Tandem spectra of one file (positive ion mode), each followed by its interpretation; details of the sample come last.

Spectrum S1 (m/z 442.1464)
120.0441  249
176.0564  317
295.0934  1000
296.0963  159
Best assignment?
[M+H]+, C19H19N7O6, Nc1nc(=O)c2nc(CNc3ccc(C(=O)NC(CCC(=O)O)C(=O)O)cc3)cnc2[nH]1, folic acid [level 2] Isomers are not excluded. Retention time: 3.5 min.
Peak assignments: 120.0441: C7H6NO+ | 176.0564: C7H6N5O+ (piece *Cc1cnc2[nH]c(N)nc(=O)c2n1)

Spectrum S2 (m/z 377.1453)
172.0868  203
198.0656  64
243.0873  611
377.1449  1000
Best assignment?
[M+H]+ of Riboflavin (C17H20N4O6); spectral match. Cc1cc2nc3c(=O)[nH]c(=O)nc-3n(CC(O)C(O)C(O)CO)c2cc1C Stereochemistry is not determined. Retention time: 3.9 min.
Peak assignments: 172.0868: C10H10N3+ | 198.0656: C11H8N3O+ | 377.1449: C17H21N4O6+ precursor

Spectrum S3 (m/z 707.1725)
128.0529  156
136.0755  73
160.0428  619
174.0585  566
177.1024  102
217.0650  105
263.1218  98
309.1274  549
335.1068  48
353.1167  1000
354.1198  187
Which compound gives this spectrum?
Not annotated. Retention time: 5.1 min.

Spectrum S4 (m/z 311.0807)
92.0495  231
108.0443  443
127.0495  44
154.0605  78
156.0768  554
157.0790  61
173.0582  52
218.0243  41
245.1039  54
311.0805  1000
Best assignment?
Neutral formula C12H14N4O4S ([M+H]+); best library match Sulfadimethoxine, SMILES COc1cc(NS(=O)(=O)c2ccc(N)cc2)nc(OC)n1. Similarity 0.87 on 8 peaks. Retention time: 6.0 min.
Peak assignments: 92.0495: C6H6N+ (piece *c1ccc(N)cc1) | 108.0443: C6H6NO+ | 127.0495: C5H7N2O2+ | 154.0605: C6H8N3O2+ (piece *Nc1cc(OC)nc(OC)n1) | 156.0768: C6H10N3O2+ (piece *Nc1cc(OC)nc(OC)n1) | 245.1039: C12H13N4O2+ | 311.0805: C12H15N4O4S+ precursor

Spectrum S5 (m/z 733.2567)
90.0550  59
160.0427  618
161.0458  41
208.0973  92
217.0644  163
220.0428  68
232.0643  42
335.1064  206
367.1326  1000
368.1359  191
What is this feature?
Composition C34H45N4O10S2+; not identified further. Likely class: Carboxylic acids and derivatives. Retention time: 6.5 min.
Peak assignments: 90.0550: C3H8NO2+ | 160.0427: C6H10NO2S+ | 208.0973: C11H14NO3+ | 220.0428: C11H10NO2S+ | 232.0643: C9H14NO4S+

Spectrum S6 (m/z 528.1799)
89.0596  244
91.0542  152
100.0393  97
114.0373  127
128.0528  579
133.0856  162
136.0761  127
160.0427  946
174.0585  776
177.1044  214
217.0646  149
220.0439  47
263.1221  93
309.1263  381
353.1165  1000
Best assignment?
Ion C26H30N3O7S+, likely [M+H]+ of C26H29N3O7S; structure open. Likely class: Peptidomimetics. Retention time: 6.7 min.
Peak assignments: 91.0542: C7H7+ | 100.0393: C4H6NO2+ | 114.0373: C5H8NS+ | 128.0528: C6H10NS+ | 136.0761: C8H10NO+ | 160.0427: C6H10NO2S+ | 174.0585: C7H12NO2S+ | 177.1044: C7H17N2OS+ | 220.0439: C7H10NO7+
Structure candidates for C26H29N3O7S [M+H]+, most likely first: CC1(C)SC(C(NC(=O)Cc2ccccc2)C(=O)O)N(C(=O)CNC(=O)Cc2ccccc2)C1C(=O)O: 19% | not listed: 81%

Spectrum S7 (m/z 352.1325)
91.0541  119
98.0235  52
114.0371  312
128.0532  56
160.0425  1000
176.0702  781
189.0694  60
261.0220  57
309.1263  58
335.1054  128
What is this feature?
[M+NH4]+ of Penicillin G (C16H18N2O4S); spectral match. CC1(C)SC2C(NC(=O)Cc3ccccc3)C(=O)N2C1C(=O)O. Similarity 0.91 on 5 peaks. Retention time: 6.8 min.
Peak assignments: 91.0541: C7H7+ benzyl/tropylium | 98.0235: C4H4NO2+ | 114.0371: C5H8NS+ | 160.0425: C6H10NO2S+ | 176.0702: C10H10NO2+

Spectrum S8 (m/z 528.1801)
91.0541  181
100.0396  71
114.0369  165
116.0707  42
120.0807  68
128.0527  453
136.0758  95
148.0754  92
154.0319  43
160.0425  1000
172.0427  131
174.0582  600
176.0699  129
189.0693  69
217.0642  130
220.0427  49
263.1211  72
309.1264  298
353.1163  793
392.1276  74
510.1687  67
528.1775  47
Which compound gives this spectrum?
Ion C26H30N3O7S+, likely [M+H]+ of C26H29N3O7S; structure open. Retention time: 7.5 min.
Peak assignments: 91.0541: C7H7+ | 100.0396: C4H6NO2+ | 114.0369: C5H8NS+ | 116.0707: C5H10NO2+ | 120.0807: C8H10N+ | 128.0527: C6H10NS+ | 136.0758: C8H10NO+ | 148.0754: C9H10NO+ | 154.0319: C7H8NOS+ | 160.0425: C6H10NO2S+ | 172.0427: C7H10NO2S+ | 174.0582: C7H12NO2S+ | 176.0699: C10H10NO2+ | 220.0427: C11H10NO2S+ | 263.1211: C14H19N2OS+ | 392.1276: C18H22N3O5S+ | 510.1687: C26H28N3O6S+ | 528.1775: C26H30N3O7S+ precursor
Structure candidates for C26H29N3O7S [M+H]+, most likely first: CC1(C)SC(C(NC(=O)Cc2ccccc2)C(=O)O)N(C(=O)CNC(=O)Cc2ccccc2)C1C(=O)O: 19% | not listed: 81%

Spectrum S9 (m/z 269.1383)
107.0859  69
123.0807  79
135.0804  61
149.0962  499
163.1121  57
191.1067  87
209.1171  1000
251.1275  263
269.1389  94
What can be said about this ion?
Composition C14H21O5+; not identified further. Retention time: 7.8 min.
Peak assignments: 107.0859: C8H11+ | 123.0807: C8H11O+ | 135.0804: C9H11O+ | 149.0962: C10H13O+ | 163.1121: C11H15O+ | 191.1067: C12H15O2+ | 209.1171: C12H17O3+ | 251.1275: C14H19O4+ | 269.1389: C14H21O5+ precursor

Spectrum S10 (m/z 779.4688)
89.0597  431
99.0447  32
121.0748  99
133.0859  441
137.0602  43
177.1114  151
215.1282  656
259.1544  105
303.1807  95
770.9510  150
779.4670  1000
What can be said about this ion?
Not annotated. Retention time: 8.0 min.

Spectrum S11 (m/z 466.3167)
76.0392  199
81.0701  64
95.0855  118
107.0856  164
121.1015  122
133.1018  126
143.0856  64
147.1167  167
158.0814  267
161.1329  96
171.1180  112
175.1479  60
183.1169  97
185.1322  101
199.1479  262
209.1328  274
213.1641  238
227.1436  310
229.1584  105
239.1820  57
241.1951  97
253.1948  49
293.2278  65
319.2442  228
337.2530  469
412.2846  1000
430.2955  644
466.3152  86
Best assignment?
[M+H]+ of C26H43NO6. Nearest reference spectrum glycocholic acid, CC(CCC(=O)NCC(=O)O)C1CCC2C3C(O)CC4CC(O)CCC4(C)C3CC(O)C12C; the fit is partial, so an isomer is as likely. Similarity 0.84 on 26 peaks. Retention time: 8.2 min.
Peak assignments: 76.0392: C2H6NO2+ | 81.0701: C6H9+ | 95.0855: C7H11+ | 107.0856: C8H11+ | 121.1015: C9H13+ | 133.1018: C10H13+ | 143.0856: C11H11+ | 147.1167: C11H15+ | 158.0814: C7H12NO3+ | 161.1329: C12H17+ | 175.1479: C13H19+ | 183.1169: C14H15+ | 185.1322: C14H17+ | 199.1479: C15H19+ | 209.1328: C16H17+ | 213.1641: C16H21+ | 227.1436: C16H19O+ | 229.1584: C16H21O+ | 241.1951: C18H25+ | 337.2530: C24H33O+ | 412.2846: C26H38NO3+ | 430.2955: C26H40NO4+ | 466.3152: C26H44NO6+ precursor

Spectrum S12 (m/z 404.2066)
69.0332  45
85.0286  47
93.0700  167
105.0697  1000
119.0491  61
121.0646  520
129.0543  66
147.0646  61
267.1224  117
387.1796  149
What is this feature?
Composition C22H30NO6+; not identified further. Retention time: 9.1 min.
Peak assignments: 69.0332: C4H5O+ | 85.0286: C4H5O2+ | 93.0700: C7H9+ | 105.0697: C8H9+ | 119.0491: C8H7O+ | 121.0646: C8H9O+ | 129.0543: C6H9O3+ | 147.0646: C6H11O4+ | 267.1224: C14H19O5+ | 387.1796: C22H27O6+

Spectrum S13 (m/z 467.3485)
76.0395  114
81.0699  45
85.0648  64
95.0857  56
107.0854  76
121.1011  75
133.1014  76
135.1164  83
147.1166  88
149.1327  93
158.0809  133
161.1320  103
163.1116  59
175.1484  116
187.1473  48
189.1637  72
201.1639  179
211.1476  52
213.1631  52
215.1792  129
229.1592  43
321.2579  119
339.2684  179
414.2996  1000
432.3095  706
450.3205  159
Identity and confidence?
C26H43NO5, [M+NH4]+: Glycoursodeoxycholic acid or an isomer (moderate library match). CC(CCC(=O)NCC(=O)O)C1CCC2C3C(O)CC4CC(O)CCC4(C)C3CCC12C. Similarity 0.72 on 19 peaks. Retention time: 9.3 min.
Peak assignments: 76.0395: C2H6NO2+ | 81.0699: C6H9+ | 133.1014: C10H13+ | 147.1166: C11H15+ | 149.1327: C11H17+ | 158.0809: C7H12NO3+ | 161.1320: C12H17+ | 163.1116: C11H15O+ | 175.1484: C13H19+ | 189.1637: C14H21+ | 201.1639: C15H21+ | 211.1476: C16H19+ | 213.1631: C16H21+ | 215.1792: C16H23+ | 321.2579: C24H33+ | 339.2684: C24H35O+ | 414.2996: C26H40NO3+ | 432.3095: C26H42NO4+ | 450.3205: C26H44NO5+

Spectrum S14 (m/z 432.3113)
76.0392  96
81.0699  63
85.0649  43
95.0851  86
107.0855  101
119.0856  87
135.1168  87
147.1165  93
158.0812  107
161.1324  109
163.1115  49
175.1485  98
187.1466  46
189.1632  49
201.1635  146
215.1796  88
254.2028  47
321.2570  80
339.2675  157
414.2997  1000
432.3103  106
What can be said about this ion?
Composition C26H42NO4+; not identified further. May be an in-source fragment. Retention time: 9.3 min.
Peak assignments: 76.0392: C2H6NO2+ | 81.0699: C6H9+ | 85.0649: C5H9O+ | 95.0851: C7H11+ | 107.0855: C8H11+ | 119.0856: C9H11+ | 135.1168: C10H15+ | 147.1165: C11H15+ | 158.0812: C7H12NO3+ | 161.1324: C12H17+ | 163.1115: C11H15O+ | 175.1485: C13H19+ | 189.1632: C14H21+ | 201.1635: C15H21+ | 215.1796: C16H23+ | 321.2570: C24H33+ | 339.2675: C24H35O+ | 414.2997: C26H40NO3+ | 432.3103: C26H42NO4+ precursor

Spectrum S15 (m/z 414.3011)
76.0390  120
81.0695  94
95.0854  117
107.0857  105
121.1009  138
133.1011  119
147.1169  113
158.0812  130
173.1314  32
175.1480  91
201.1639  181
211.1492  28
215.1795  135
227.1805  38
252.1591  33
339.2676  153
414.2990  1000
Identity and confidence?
Composition C26H40NO3+; not identified further. Likely class: Steroids and steroid derivatives. May be an in-source fragment. Retention time: 9.3 min.
Peak assignments: 76.0390: C2H6NO2+ | 81.0695: C6H9+ | 95.0854: C7H11+ | 107.0857: C8H11+ | 121.1009: C9H13+ | 133.1011: C10H13+ | 147.1169: C11H15+ | 158.0812: C7H12NO3+ | 173.1314: C13H17+ | 175.1480: C13H19+ | 201.1639: C15H21+ | 211.1492: C16H19+ | 215.1795: C16H23+ | 227.1805: C17H23+ | 252.1591: C14H22NO3+ | 339.2676: C24H35O+ | 414.2990: C26H40NO3+ precursor

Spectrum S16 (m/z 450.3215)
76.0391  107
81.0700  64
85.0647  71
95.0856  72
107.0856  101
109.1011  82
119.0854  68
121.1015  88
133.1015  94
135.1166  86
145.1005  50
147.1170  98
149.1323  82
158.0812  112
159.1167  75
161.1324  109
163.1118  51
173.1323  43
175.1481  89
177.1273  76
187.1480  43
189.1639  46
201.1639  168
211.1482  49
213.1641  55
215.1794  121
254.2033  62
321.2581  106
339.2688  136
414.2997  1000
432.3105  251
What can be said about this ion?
Neutral formula C26H43NO5 ([M+H]+); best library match Glycoursodeoxycholic acid, SMILES C(=O)(O)CNC(=O)CCC(C)C1CCC2C3C(O)CC4CC(O)CCC4(C)C3CCC12C. Ambiguous: glycodeoxycholic acid (CC(CCC(=O)NCC(=O)O)C1CCC2C3CCC4CC(O)CCC4(C)C3CC(O)C12C) fits too. Co-elutes with S13, which gives this ion as a fragment: possibly formed in the source. Retention time: 9.3 min.
Peak assignments: 76.0391: C2H6NO2+ | 81.0700: C6H9+ | 85.0647: C5H9O+ | 95.0856: C7H11+ | 107.0856: C8H11+ | 109.1011: C8H13+ | 119.0854: C9H11+ | 121.1015: C9H13+ | 133.1015: C10H13+ | 135.1166: C10H15+ | 145.1005: C11H13+ | 147.1170: C11H15+ | 149.1323: C11H17+ | 158.0812: C7H12NO3+ | 159.1167: C12H15+ | 161.1324: C12H17+ | 163.1118: C11H15O+ | 173.1323: C13H17+ | 175.1481: C13H19+ | 177.1273: C12H17O+ | 187.1480: C14H19+ | 189.1639: C14H21+ | 201.1639: C15H21+ | 211.1482: C16H19+ | 213.1641: C16H21+ | 215.1794: C16H23+ | 321.2581: C24H33+ | 339.2688: C24H35O+ | 414.2997: C26H40NO3+ | 432.3105: C26H42NO4+

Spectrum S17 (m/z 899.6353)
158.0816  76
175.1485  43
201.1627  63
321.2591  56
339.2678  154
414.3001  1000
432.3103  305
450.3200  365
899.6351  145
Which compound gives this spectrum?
Composition C52H87N2O10+; not identified further. Retention time: 9.3 min.
Peak assignments: 158.0816: C7H12NO3+ | 175.1485: C13H19+ | 201.1627: C15H21+ | 321.2591: C24H33+ | 339.2678: C24H35O+ | 414.3001: C26H40NO3+ | 432.3103: C26H42NO4+ | 450.3200: C26H44NO5+ | 899.6351: C52H87N2O10+ precursor

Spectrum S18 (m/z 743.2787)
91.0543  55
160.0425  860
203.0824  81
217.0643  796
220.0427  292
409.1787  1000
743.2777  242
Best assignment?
No annotation. Retention time: 10.8 min.

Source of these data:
Source: Mus musculus
Instrument: impact II
Preparation in this study: Extracts of adherent cells and conditioned media analysed by LC-MS/MS on a Bruker impact II qTOF.
Material: conditioned medium
Treatment: unexposed control
Strain: RAW264.7
Time: 24 h post exposure
Project: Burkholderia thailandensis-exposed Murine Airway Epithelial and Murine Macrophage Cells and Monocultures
